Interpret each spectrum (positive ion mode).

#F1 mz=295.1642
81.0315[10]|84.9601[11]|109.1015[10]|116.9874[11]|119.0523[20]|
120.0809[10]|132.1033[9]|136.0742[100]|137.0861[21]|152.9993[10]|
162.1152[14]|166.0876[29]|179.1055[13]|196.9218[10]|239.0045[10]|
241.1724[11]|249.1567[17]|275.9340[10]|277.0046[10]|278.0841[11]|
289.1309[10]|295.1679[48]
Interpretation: Likely formula C15H22N2O4 ([M+H]+, ion C15H23N2O4+). Class: Carboxylic acids and derivatives. Estimated probability 0.91. Eluted at 1.4 min.
Peaks: 179.1055 = C11H15O2+; 162.1152 = C10H14N2+•; 136.0742 = C8H10NO+; 120.0809 = C8H10N+; 109.1015 = C8H13+

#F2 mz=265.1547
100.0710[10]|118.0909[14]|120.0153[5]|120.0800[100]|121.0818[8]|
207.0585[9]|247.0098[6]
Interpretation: Likely formula C14H20N2O3 ([M+H]+, ion C14H21N2O3+). Class: Carboxylic acids and derivatives. Estimated probability 0.94. Eluted at 1.5 min.
Chance of each structure for C14H20N2O3 [M+H]+: Phenylalanylvaline, CC(C)C(NC(=O)C(N)Cc1ccccc1)C(=O)O, p=0.21; 5-[[(2S)-2-amino-3-phenylpropanoyl]amino]pentanoic acid, NC(Cc1ccccc1)C(=O)NCCCCC(=O)O, p=0.03; other, p=0.76
Peaks: 120.0800 = C8H10N+

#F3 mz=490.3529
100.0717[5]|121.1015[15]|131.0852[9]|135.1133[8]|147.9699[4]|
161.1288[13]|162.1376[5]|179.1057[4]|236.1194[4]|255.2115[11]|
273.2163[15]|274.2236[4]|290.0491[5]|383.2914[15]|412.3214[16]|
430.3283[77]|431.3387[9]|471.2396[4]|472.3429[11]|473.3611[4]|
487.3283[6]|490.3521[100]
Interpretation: Composition C29H48NO5+; not identified further. Estimated probability 0.94. Eluted at 3.1 min.
Peaks: 490.3521 = C29H48NO5+ (precursor); 472.3429 = C29H46NO4+ loss of H2O; 431.3387 = C27H45NO3+•; 430.3283 = C27H44NO3+ loss of C2H4O2; 412.3214 = C27H42NO2+ loss of C2H6O3; 383.2914 = C26H39O2+; 179.1057 = C11H15O2+; 131.0852 = C10H11+; 121.1015 = C9H13+

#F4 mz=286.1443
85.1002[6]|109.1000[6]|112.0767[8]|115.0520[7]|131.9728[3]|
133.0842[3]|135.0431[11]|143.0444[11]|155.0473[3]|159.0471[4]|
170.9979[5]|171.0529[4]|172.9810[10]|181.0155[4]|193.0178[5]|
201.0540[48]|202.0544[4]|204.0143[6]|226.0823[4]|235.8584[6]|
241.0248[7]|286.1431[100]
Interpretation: Composition C17H20NO3+; not identified further. Class: Benzodioxoles. Estimated probability 1.00. Eluted at 3.8 min.
Peaks: 286.1431 = C17H20NO3+ (precursor); 201.0540 = C12H9O3+ loss of C5H11N; 135.0431 = C8H7O2+; 109.1000 = C8H13+; 85.1002 = C6H13+

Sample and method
Organism or sample type: Homo sapiens
Acquired on: maXis
This injection: extract: methanol-water (1:1); clinical group: liver cirrhosis; material: feces; method: reverse phase C18, ESI positive, maXis II
Title: twin study
Accession: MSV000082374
